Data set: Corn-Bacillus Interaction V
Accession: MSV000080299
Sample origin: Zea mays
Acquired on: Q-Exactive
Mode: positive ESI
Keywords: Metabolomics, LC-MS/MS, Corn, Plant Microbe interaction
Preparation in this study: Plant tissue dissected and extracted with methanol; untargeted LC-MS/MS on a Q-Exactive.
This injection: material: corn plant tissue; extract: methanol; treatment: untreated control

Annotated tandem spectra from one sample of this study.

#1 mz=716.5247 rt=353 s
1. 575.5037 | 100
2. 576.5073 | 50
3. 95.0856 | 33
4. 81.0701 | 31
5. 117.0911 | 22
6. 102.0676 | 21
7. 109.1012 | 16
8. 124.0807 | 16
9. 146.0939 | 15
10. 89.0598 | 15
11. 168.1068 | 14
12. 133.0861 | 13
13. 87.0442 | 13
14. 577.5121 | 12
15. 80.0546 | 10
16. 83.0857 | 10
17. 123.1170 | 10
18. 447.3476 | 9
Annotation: [M+H]+ of PE 34:2, C39H74NO8P (rule-based lipid annotation).
Assigned peaks: 575.5037 C37H67O4+; 447.3476 C28H47O4+; 123.1170 C9H15+; 117.0911 C6H13O2+; 109.1012 C8H13+; 95.0856 C7H11+; 87.0442 C4H7O2+; 83.0857 C6H11+; 81.0701 C6H9+

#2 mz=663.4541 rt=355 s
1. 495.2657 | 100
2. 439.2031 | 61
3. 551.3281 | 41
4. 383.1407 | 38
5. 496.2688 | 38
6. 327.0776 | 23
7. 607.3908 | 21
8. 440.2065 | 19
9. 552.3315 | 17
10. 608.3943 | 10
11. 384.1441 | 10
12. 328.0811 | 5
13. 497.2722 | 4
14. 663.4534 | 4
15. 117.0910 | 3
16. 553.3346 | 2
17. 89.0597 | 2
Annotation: C42H63O4P, seen as [M+H]+. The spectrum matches Tris(2,4-di-tert-butylphenyl)phosphate, CC(C)(C)c1ccc(OP(=O)(Oc2ccc(C(C)(C)C)cc2C(C)(C)C)Oc2ccc(C(C)(C)C)cc2C(C)(C)C)c(C(C)(C)C)c1 (MSI level 2). (Organic phosphoric acids and derivatives).
Assigned peaks: 663.4534 precursor; 607.3908 C38H56O4P+; 551.3281 C34H48O4P+; 495.2657 C30H40O4P+; 439.2031 C26H32O4P+; 383.1407 C22H24O4P+; 327.0776 C18H16O4P+

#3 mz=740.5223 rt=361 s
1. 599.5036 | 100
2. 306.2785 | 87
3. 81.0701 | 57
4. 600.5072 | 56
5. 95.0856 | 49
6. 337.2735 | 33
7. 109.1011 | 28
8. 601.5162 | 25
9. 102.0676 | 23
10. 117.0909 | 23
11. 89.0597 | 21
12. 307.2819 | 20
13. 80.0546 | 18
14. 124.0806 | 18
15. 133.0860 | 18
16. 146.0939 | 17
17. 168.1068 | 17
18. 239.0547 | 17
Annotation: phosphatidylethanolamine; PE 36:4; C41H74NO8P; [M+H]+.
Assigned peaks: 601.5162 C39H69O4+; 599.5036 C39H67O4+; 337.2735 C21H37O3+; 306.2785 C20H36NO+; 117.0909 C6H13O2+; 109.1011 C8H13+; 95.0856 C7H11+; 81.0701 C6H9+

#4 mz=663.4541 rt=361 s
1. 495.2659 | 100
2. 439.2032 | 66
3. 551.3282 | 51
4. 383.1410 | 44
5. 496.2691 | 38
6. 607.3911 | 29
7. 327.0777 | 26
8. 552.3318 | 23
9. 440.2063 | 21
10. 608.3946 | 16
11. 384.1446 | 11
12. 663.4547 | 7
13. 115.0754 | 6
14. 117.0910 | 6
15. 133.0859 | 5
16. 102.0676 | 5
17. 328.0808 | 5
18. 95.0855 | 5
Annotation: Putatively Tris(2,4-di-tert-butylphenyl)phosphate (C42H63O4P, [M+H]+): CC(C)(C)c1ccc(OP(=O)(Oc2ccc(C(C)(C)C)cc2C(C)(C)C)Oc2ccc(C(C)(C)C)cc2C(C)(C)C)c(C(C)(C)C)c1.
Assigned peaks: 663.4547 precursor; 607.3911 C38H56O4P+; 551.3282 C34H48O4P+; 495.2659 C30H40O4P+; 439.2032 C26H32O4P+; 383.1410 C22H24O4P+; 327.0777 C18H16O4P+

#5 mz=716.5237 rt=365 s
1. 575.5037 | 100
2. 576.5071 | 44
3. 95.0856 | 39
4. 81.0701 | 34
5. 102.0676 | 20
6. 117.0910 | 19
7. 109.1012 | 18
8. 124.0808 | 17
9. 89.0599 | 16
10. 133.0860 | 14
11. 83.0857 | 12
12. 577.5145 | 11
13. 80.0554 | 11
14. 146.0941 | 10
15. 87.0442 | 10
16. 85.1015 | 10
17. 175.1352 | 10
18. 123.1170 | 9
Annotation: Level 3: PE 34:2 | C39H74NO8P | [M+H]+.
Assigned peaks: 575.5037 C37H67O4+; 123.1170 C9H15+; 117.0910 C6H13O2+; 109.1012 C8H13+; 95.0856 C7H11+; 87.0442 C4H7O2+; 85.1015 C6H13+; 83.0857 C6H11+; 81.0701 C6H9+

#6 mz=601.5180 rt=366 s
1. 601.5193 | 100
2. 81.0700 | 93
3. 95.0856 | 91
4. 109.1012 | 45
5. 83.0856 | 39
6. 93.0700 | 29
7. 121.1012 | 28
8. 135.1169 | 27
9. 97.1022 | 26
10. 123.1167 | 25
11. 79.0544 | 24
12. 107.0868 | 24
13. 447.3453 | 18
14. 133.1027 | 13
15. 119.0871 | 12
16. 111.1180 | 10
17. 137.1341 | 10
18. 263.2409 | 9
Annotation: Ion C39H69O4+, likely [M+H-H2O]+ of C39H70O5; structure open. Likely class: Glycerolipids. Confidence 0.92.
Assigned peaks: 601.5193 precursor; 447.3453 C28H47O4+; 135.1169 C10H15+; 123.1167 C9H15+; 121.1012 C9H13+; 109.1012 C8H13+; 95.0856 C7H11+; 93.0700 C7H9+; 83.0856 C6H11+; 81.0700 C6H9+; 79.0544 C6H7+

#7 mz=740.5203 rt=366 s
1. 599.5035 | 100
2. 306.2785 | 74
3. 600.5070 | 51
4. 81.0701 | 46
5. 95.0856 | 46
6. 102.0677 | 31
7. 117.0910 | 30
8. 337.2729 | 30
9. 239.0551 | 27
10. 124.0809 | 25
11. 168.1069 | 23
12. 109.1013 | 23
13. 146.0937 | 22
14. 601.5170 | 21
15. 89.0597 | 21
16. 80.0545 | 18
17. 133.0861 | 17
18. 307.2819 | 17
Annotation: Fragments are those of a phosphatidylethanolamine. Mass fits PE 36:4, C41H74NO8P, as [M+H]+.
Assigned peaks: 601.5170 C39H69O4+; 599.5035 C39H67O4+; 337.2729 C21H37O3+; 306.2785 C20H36NO+; 117.0910 C6H13O2+; 109.1013 C8H13+; 95.0856 C7H11+; 81.0701 C6H9+

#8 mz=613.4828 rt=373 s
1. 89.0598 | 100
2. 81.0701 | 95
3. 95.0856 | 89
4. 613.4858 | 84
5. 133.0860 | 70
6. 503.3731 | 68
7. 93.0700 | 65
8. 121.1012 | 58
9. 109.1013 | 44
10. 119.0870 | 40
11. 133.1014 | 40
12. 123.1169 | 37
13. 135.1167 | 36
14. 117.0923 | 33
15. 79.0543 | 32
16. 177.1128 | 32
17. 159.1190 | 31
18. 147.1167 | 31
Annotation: Ion formula C39H65O5+; adduct and structure open. Likely class: Glycerolipids. Confidence 0.97.
Assigned peaks: 613.4858 precursor; 503.3731 C31H51O5+; 147.1167 C11H15+; 135.1167 C10H15+; 133.1014 C10H13+; 123.1169 C9H15+; 121.1012 C9H13+; 109.1013 C8H13+; 95.0856 C7H11+; 93.0700 C7H9+; 81.0701 C6H9+; 79.0543 C6H7+

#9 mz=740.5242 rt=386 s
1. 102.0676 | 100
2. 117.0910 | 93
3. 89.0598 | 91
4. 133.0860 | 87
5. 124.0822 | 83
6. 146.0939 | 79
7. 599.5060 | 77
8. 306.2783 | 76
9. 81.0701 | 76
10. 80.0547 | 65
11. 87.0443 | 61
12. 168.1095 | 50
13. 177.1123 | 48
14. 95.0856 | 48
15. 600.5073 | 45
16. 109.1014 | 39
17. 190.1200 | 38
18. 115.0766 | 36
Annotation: PE 36:4, C41H74NO8P, [M+H]+; phosphatidylethanolamine by its class-specific fragments.
Assigned peaks: 599.5060 C39H67O4+; 306.2783 C20H36NO+; 117.0910 C6H13O2+; 109.1014 C8H13+; 95.0856 C7H11+; 87.0443 C4H7O2+; 81.0701 C6H9+

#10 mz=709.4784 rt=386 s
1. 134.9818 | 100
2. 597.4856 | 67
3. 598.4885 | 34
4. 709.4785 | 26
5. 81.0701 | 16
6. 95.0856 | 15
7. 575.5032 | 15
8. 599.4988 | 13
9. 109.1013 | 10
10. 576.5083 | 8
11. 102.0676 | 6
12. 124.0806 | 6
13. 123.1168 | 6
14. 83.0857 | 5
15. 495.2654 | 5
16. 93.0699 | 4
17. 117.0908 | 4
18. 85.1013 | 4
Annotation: Ion C38H71NaO8P+, likely [M+Na]+ of C38H71O8P; structure open. Likely class: Glycerophospholipids. Confidence 0.94.
Ranked candidates for C38H71O8P [M+Na]+: CCCCCC=CCC=CCCCCCCCC(=O)OC(COC(=O)CCCCCCCCCCCCCCC)COP(=O)(O)OC: 30%; CCCCCC=CCC=CCCCCCCCC(=O)OCC(COP(=O)(O)OC)OC(=O)CCCCCCCCCCCCCCC (in silico): 5%; CCCCCCC=CCC=CCCCCCCCC(=O)OC(COC(=O)CCCCCCCCCCCCCC)COP(=O)(O)OC: 4%; CCCCCC=CCC=CCCCCCCCCCC(=O)OC(COC(=O)CCCCCCCCCCCCC)COP(=O)(O)OC: 3%; none of these: 58%
Assigned peaks: 709.4785 precursor; 599.4988 C37H68NaO4+; 134.9818 CH5NaO4P+; 123.1168 C9H15+; 117.0908 C6H13O2+; 109.1013 C8H13+; 95.0856 C7H11+; 93.0699 C7H9+; 85.1013 C6H13+; 83.0857 C6H11+; 81.0701 C6H9+

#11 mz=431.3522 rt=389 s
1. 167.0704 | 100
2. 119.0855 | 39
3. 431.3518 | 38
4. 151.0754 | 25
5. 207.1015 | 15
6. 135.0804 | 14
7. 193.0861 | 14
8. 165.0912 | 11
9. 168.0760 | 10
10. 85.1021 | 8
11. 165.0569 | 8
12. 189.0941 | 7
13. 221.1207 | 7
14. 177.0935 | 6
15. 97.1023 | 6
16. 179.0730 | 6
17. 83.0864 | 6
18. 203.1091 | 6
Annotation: Ion formula C28H47O3+; adduct and structure open. Confidence 0.93.
Ranked candidates for C28H46O3 [M+H]+: CC(=CCC1=C(O)C(C)=C(C)C(=O)C1=O)CCCC(C)CCCC(C)CCCC(C)C: 12%; CC1=C(C)C2=C(CCC(C)(CCCC(C)CCCC(C)CCCC(C)C)O2)C(=O)C1=O: 3%; Cc1c(O)cc2c(c1C)OC(C)(CCCC(C)CCCC(C)CCCC(C)C)CC2=O: 3%; none of these: 82%
Assigned peaks: 431.3518 precursor; 207.1015 C12H15O3+; 193.0861 C11H13O3+; 167.0704 C9H11O3+; 165.0912 C10H13O2+; 151.0754 C9H11O2+; 135.0804 C9H11O+; 119.0855 C9H11+; 85.1021 C6H13+; 83.0864 C6H11+

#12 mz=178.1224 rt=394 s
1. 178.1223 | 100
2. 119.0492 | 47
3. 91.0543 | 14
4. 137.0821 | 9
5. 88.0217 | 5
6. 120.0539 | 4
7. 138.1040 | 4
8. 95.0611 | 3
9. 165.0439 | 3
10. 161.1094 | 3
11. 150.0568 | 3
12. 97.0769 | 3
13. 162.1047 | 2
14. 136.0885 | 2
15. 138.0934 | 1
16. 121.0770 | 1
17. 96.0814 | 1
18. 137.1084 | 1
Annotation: Ion formula C11H16NO+; adduct and structure open. Confidence 0.96.
Assigned peaks: 178.1223 precursor; 119.0492 C8H7O+; 91.0543 C7H7+
